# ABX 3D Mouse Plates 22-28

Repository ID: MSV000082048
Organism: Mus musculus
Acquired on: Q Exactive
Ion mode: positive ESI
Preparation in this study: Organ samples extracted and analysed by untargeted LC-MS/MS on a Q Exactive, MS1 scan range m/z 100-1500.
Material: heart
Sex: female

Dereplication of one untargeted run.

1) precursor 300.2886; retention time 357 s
56.050 0.07 C3H6N+
60.045 0.04 C2H6NO+
66.089 0.05
71.086 0.05 C5H11+
75.967 0.05
81.070 0.05 C6H9+
85.028 0.50 C4H5O2+
95.086 0.06 C7H11+
159.065 0.79
221.859 0.06
252.268 0.09 C17H34N+
282.279 1.00 C18H36NO+
Interpretation: Ion C18H38NO2+, likely [M+H]+ of C18H37NO2; structure open. (p = 0.96)

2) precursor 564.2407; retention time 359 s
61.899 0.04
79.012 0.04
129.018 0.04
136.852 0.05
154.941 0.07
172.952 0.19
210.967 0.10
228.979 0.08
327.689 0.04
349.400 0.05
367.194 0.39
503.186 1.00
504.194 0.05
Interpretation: No annotation.

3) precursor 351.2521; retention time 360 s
67.055 0.25 C5H7+
71.086 0.41 C5H11+
79.054 0.24 C6H7+
81.070 0.35 C6H9+
83.086 0.07 C6H11+
83.877 0.06
90.977 0.28
91.055 0.07 C7H7+
93.070 0.34 C7H9+
95.085 0.11 C7H11+
99.080 0.28 C6H11O+
107.049 0.07 C7H7O+
107.085 0.26 C8H11+
111.080 0.06 C7H11O+
121.101 0.11 C9H13+
133.101 0.07 C10H13+
135.117 0.27 C10H15+
149.133 0.07 C11H17+
151.113 0.08
161.132 0.09 C12H17+
179.143 1.00 C12H19O+
182.792 0.07
226.127 0.06
277.216 0.30 C18H29O2+
351.251 0.35 C21H35O4+ (precursor)
Interpretation: Ion formula C21H35O4+; adduct and structure open. (p = 1.00)

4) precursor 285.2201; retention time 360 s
78.086 0.07
95.085 0.07 C7H11+
129.070 0.16 C10H9+
131.085 0.10 C10H11+
145.100 0.10 C11H13+
155.084 0.08 C12H11+
157.102 0.11
159.081 0.09 C11H11O+
169.101 0.14 C13H13+
201.127 0.13 C14H17O+
211.146 0.08
236.944 0.08
265.934 0.07
267.211 0.08
285.220 1.00 C20H29O+ (precursor)
Interpretation: Ion formula C20H29O+; adduct and structure open. (p = 0.90).
Candidates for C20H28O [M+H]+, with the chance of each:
  0.08 C=C1C=C2C=CC3C(CCC4(C)C(O)CCC34)C2(C)CC1
  0.07 Cc1ccc2c(c1)CCC1C2C(O)CC2(C)C(C)CCC12
  0.06 CC1CCC2C3CCc4cc(CO)ccc4C3CCC12C
  0.79 something else

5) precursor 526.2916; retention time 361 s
62.060 1.00 C2H8NO+
67.054 0.28 C5H7+
69.070 0.07 C5H9+
79.054 0.26 C6H7+
81.070 0.21 C6H9+
91.054 0.30 C7H7+
93.070 0.31 C7H9+
95.085 0.18 C7H11+
98.984 0.16 H4O4P+
105.070 0.22 C8H9+
107.085 0.15 C8H11+
109.101 0.08 C8H13+
117.070 0.16 C9H9+
119.086 0.21 C9H11+
121.101 0.09 C9H13+
129.070 0.11 C10H9+
131.085 0.21 C10H11+
133.101 0.11 C10H13+
143.085 0.09 C11H11+
145.101 0.12 C11H13+
155.010 0.08 C3H8O5P+
157.101 0.07 C12H13+
159.117 0.08 C12H15+
171.117 0.09 C13H15+
198.052 0.09 C5H13NO5P+
354.279 0.15 C24H36NO+
385.273 0.90 C25H37O3+
386.276 0.14
Interpretation: Level 3: LPE 22:6 | C27H44NO7P | [M+H]+.

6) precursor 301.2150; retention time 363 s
67.055 0.07 C5H7+
69.070 0.10 C5H9+
81.070 0.06 C6H9+
93.070 0.09 C7H9+
105.070 0.07 C8H9+
117.069 0.09 C9H9+
129.070 0.12 C10H9+
131.085 0.32 C10H11+
143.086 0.09 C11H11+
147.080 0.09 C10H11O+
157.101 0.15 C12H13+
185.096 0.07 C13H13O+
199.112 0.15 C14H15O+
217.159 0.07 C15H21O+
241.195 0.10 C18H25+
283.204 0.12 C20H27O+
289.731 0.08
301.216 1.00 C20H29O2+ (precursor)
Interpretation: Ion formula C20H29O2+; adduct and structure open. (p = 1.00)

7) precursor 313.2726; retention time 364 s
55.055 0.05 C4H7+
57.034 0.22 C3H5O+
57.070 0.62 C4H9+
67.055 0.09 C5H7+
69.070 0.13 C5H9+
71.086 0.51 C5H11+
72.089 0.01
81.070 0.19 C6H9+
83.085 0.15 C6H11+
85.101 0.30 C6H13+
89.060 0.05
95.085 0.31 C7H11+
97.101 0.10 C7H13+
99.117 0.01
103.075 0.02
109.101 0.15 C8H13+
111.117 0.01
117.091 0.01
123.116 0.06 C9H15+
137.133 0.02
151.147 0.01
173.154 0.01
192.910 0.01
221.225 0.01
239.236 0.05 C16H31O+
248.900 0.01
257.247 0.07 C16H33O2+
313.273 1.00 C19H37O3+ (precursor)
Interpretation: Ion formula C19H37O3+; adduct and structure open. Class: Glycerolipids. (p = 1.00)

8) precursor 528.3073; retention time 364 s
55.055 0.06 C4H7+
57.034 0.05 C3H5O+
67.055 0.25 C5H7+
79.054 0.10 C6H7+
81.070 0.22 C6H9+
91.054 0.26 C7H7+
93.070 0.24 C7H9+
95.085 0.30 C7H11+
105.070 0.09 C8H9+
109.101 0.05 C8H13+
116.842 0.05
119.086 0.09 C9H11+
121.101 0.10 C9H13+
129.839 0.05
131.085 0.06 C10H11+
204.207 0.05
329.371 0.06
387.288 1.00 C25H39O3+
388.293 0.21
Interpretation: lysophosphatidylethanolamine; LPE 22:5; C27H46NO7P; [M+H]+.

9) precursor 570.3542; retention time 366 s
60.081 0.02
86.096 0.12 C5H12N+
104.107 0.17 C5H14NO+
125.000 0.06 C2H6O4P+
132.864 0.01
159.066 0.02
184.073 1.00 C5H15NO4P+
185.077 0.01
386.416 0.01
Interpretation: Lipid: LPC 22:5 (C30H52NO7P, [M+H]+). Double-bond position and branching are not determined.

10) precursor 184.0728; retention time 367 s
60.081 0.09 C3H10N+
84.960 0.05
86.096 0.50 C5H12N+
101.950 0.01
118.967 0.01
119.960 0.01
125.000 0.31 C2H6O4P+
134.010 0.01
137.971 0.01
141.983 0.01
162.007 0.01
184.073 1.00 C5H15NO4P+ (precursor)
Interpretation: Ion formula C5H15NO4P+; adduct and structure open. Class: Organonitrogen compounds. (p = 1.00)

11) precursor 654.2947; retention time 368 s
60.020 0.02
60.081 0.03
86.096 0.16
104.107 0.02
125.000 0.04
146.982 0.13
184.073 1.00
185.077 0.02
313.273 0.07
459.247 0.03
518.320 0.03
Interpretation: Not annotated.

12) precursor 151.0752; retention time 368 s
69.045 0.05
76.884 0.04
79.054 0.07 C6H7+
82.014 0.05
93.045 0.06
95.086 0.17 C7H11+
100.024 0.17
105.070 1.00 C8H9+
106.073 0.05
109.076 0.17
109.101 0.08
110.071 0.23
123.013 0.05
123.080 0.10 C8H11O+
128.019 0.39
133.065 0.44 C9H9O+
134.071 0.09
151.075 0.86 C9H11O2+ (precursor)
Interpretation: Ion C9H11O2+, likely [M+H]+ of C9H10O2; structure open. (p = 0.94).
Candidates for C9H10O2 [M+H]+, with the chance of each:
  0.21 Hydrocinnamic acid, O=C(O)CCc1ccccc1
  0.04 3-methyl-4,5-dihydro-3H-2-benzofuran-1-one, CC1OC(=O)C2=C1CCC=C2
  0.03 CC(=O)c1cc(C)ccc1O
  0.72 something else

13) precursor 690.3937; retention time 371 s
86.096 0.53 C5H12N+
95.881 0.04
104.106 0.05 C5H14NO+
146.981 0.05 C2H5NaO4P+
184.073 1.00
217.106 0.04 C10H17O5+
290.683 0.05
313.273 0.17 C19H37O3+
507.327 0.43 C27H48NaO7+
631.318 0.22 C29H53NaO11P+
Interpretation: Ion formula C32H62NNaO11P+; adduct and structure open. (p = 0.97)

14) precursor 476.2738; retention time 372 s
57.070 0.02
66.091 0.01
71.086 0.03
90.862 0.01
95.086 0.02 C7H11+
120.966 0.12
145.998 0.07 C2H6NNaO3P+
160.088 0.01
164.008 0.02 C2H8NNaO4P+
164.073 0.02
176.992 0.04 C3H7NaO5P+
195.003 0.11 C3H9NaO6P+
212.056 0.02
226.097 0.02
244.846 0.02
313.273 0.31 C19H37O3+
403.015 0.02
415.221 0.27 C19H37NaO6P+
433.232 1.00 C19H39NaO7P+
434.235 0.10
476.275 0.15 C21H44NNaO7P+ (precursor)
Interpretation: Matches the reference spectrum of LPE 16:0: C21H44NO7P, ion [M+Na]+. (lysophosphatidylethanolamine)

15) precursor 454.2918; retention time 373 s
57.070 0.08 C4H9+
62.060 0.24 C2H8NO+
71.086 0.06 C5H11+
81.070 0.03
85.101 0.06 C6H13+
95.085 0.06 C7H11+
97.101 0.02
109.101 0.02
155.010 0.03
188.985 0.01
282.279 0.10 C18H36NO+
313.273 1.00 C19H37O3+
314.277 0.08
393.240 0.03
436.280 0.02
Interpretation: LPE 16:0, C21H44NO7P, [M+H]+; lysophosphatidylethanolamine by its class-specific fragments.

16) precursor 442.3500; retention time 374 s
60.081 0.13 C3H10N+
69.070 0.04 C5H9+
72.024 0.02
83.085 0.03
85.028 1.00 C4H5O2+
95.085 0.03
103.039 0.03
145.049 0.11 C6H9O4+
184.073 0.03
238.212 0.02
266.770 0.02
442.352 0.65 C25H48NO5+ (precursor)
Interpretation: [M+H]+ of CAR 18:1;O, C25H47NO5 (rule-based lipid annotation).

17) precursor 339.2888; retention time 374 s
55.055 0.29 C4H7+
57.034 0.25 C3H5O+
57.070 0.26 C4H9+
67.055 0.19 C5H7+
69.070 0.45 C5H9+
71.086 0.10 C5H11+
79.054 0.08 C6H7+
81.070 0.34 C6H9+
83.086 0.37 C6H11+
85.101 0.07 C6H13+
93.070 0.16 C7H9+
95.085 0.33 C7H11+
97.065 0.03 C6H9O+
97.101 0.27 C7H13+
107.085 0.11 C8H11+
109.101 0.15 C8H13+
111.080 0.03 C7H11O+
111.117 0.09 C8H15+
121.101 0.20 C9H13+
123.117 0.08 C9H15+
135.117 0.14 C10H15+
149.132 0.09 C11H17+
151.148 0.02 C11H19+
163.147 0.02
247.241 0.03 C18H31+
265.253 0.03 C18H33O+
290.147 0.02
339.289 1.00 C21H39O3+ (precursor)
Interpretation: Ion formula C21H39O3+; adduct and structure open. Class: Glycerolipids. (p = 1.00)

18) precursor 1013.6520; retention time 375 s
86.096 0.10 C5H12N+
104.107 1.00 C5H14NO+
146.981 0.06 C2H5NaO4P+
244.232 0.06
459.247 0.10
512.741 0.06
515.025 0.07
518.322 0.12
899.447 0.07
904.975 0.08
906.665 0.07
Interpretation: Ion formula C48H100N2NaO14P2+; adduct and structure open. Class: Glycerophospholipids. (p = 0.99)

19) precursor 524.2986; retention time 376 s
55.055 0.01
57.070 0.01
60.045 0.04
60.081 0.03
69.070 0.04
71.086 0.01
81.070 0.04 C6H9+
83.085 0.03
86.096 0.12 C5H12N+
87.100 0.03
88.039 0.20 C3H6NO2+
95.085 0.03
97.101 0.01
98.984 0.03
104.106 0.01
106.050 0.13 C3H8NO3+
109.101 0.01
121.101 0.03
125.000 0.06 C2H6O4P+
155.010 0.11 C3H8O5P+
173.021 0.02
184.073 1.00 C5H15NO4P+
185.077 0.30
186.078 0.07
265.253 0.05 C18H33O+
339.289 0.29 C21H39O3+
340.294 0.03
352.285 0.01
Interpretation: [M+H]+ of LPS 18:1, C24H46NO9P. (p = 0.92)

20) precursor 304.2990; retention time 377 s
58.066 0.13 C3H8N+
58.086 0.01
90.976 0.02
91.054 0.45 C7H7+
98.085 0.01
109.865 0.01
162.099 0.01
212.237 0.26 C14H30N+
304.299 1.00 C21H38N+ (precursor)
Interpretation: Ion formula C21H38N+; adduct and structure open. Class: Benzene and substituted derivatives. (p = 1.00)

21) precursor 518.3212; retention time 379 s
71.061 0.02
71.086 0.01
86.096 0.16 C5H12N+
104.107 1.00 C5H14NO+
111.085 0.02
116.843 0.02
137.031 0.02
146.982 0.18 C2H5NaO4P+
154.941 0.02
172.952 0.02
210.967 0.04
228.978 0.03
279.780 0.02
313.272 0.07 C19H37O3+
339.221 0.02
356.432 0.02
361.369 0.02
457.204 0.03
459.247 0.31 C21H41NaO7P+
475.213 0.21
486.035 0.02
518.320 0.07 C24H50NNaO7P+ (precursor)
Interpretation: C24H50NO7P, seen as [M+Na]+: LPC 16:0. The spectrum gives chain length, not branching or attachment site.

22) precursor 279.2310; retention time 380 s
55.055 0.05 C4H7+
67.055 0.72 C5H7+
69.070 0.08 C5H9+
79.054 0.05 C6H7+
80.948 0.06
81.070 1.00 C6H9+
83.086 0.06 C6H11+
93.070 0.08 C7H9+
95.085 0.95 C7H11+
107.086 0.10 C8H11+
109.101 0.42 C8H13+
119.085 0.05 C9H11+
121.101 0.10 C9H13+
123.117 0.25 C9H15+
131.085 0.05 C10H11+
133.101 0.04
135.117 0.08 C10H15+
137.132 0.16 C10H17+
149.096 0.03
149.132 0.06 C11H17+
151.148 0.07 C11H19+
159.117 0.05
163.112 0.04
173.133 0.10
177.127 0.04
187.148 0.06
209.154 0.06 C13H21O2+
279.231 0.35 C18H31O2+ (precursor)
Interpretation: Ion formula C18H31O2+; adduct and structure open. (p = 1.00)
